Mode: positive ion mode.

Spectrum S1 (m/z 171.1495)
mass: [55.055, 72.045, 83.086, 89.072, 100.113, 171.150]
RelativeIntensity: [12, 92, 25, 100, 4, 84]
annotation: ["C4H7+", "C3H6NO+ loss of C6H13N", "C6H11+ loss of C3H8N2O", "C3H9N2O+ loss of C6H10", null, "C9H19N2O+ (precursor)"]
Assignment: Ion C9H19N2O+, likely [M+H]+ of C9H18N2O; structure open. Eluted at 14.8 min.
Ranked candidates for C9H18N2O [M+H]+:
  3-Cyclohexyl-1,1-dimethylurea, CN(C)C(=O)NC1CCCCC1 28%
  none of these 72%

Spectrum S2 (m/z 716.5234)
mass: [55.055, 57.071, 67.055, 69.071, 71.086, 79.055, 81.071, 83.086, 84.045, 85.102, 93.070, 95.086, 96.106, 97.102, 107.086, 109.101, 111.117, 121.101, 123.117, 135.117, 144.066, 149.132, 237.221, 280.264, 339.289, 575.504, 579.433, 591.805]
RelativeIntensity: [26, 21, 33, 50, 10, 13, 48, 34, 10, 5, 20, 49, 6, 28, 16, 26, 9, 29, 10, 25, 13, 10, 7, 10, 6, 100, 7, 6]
annotation: ["C4H7+", "C4H9+", "C5H7+", "C5H9+", "C5H11+", "C6H7+", "C6H9+", "C6H11+", "C4H6NO+", "C6H13+", "C7H9+", "C7H11+", null, "C7H13+", "C8H11+", "C8H13+", "C8H15+", "C9H13+", "C9H15+", "C10H15+", "C6H10NO3+", "C11H17+", null, "C18H34NO+", null, null, null, null]
Assignment: Fragments are those of a phosphatidylethanolamine. Mass fits PE 34:2, C39H74NO8P, as [M+H]+. Eluted at 14.8 min.

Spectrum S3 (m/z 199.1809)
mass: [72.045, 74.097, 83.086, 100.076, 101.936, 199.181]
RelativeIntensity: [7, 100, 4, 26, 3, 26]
annotation: ["C3H6NO+", "C4H12N+", "C6H11+", "C5H10NO+ loss of C6H13N", null, "C11H23N2O+ (precursor)"]
Assignment: Ion C11H23N2O+, likely [M+H]+ of C11H22N2O; structure open. Class: Organic carbonic acids and derivatives. Eluted at 14.8 min.
Ranked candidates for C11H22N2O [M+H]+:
  3-cyclohexyl-1,1-diethylurea, CCN(CC)C(=O)NC1CCCCC1 20%
  none of these 80%

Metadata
Organism: Synechococcus elongatus
Mass spectrometer: Q Exactive HF
Run details: genotype: wild type; extract: 80% methanol; treatment: CutA protein flow injection
Title: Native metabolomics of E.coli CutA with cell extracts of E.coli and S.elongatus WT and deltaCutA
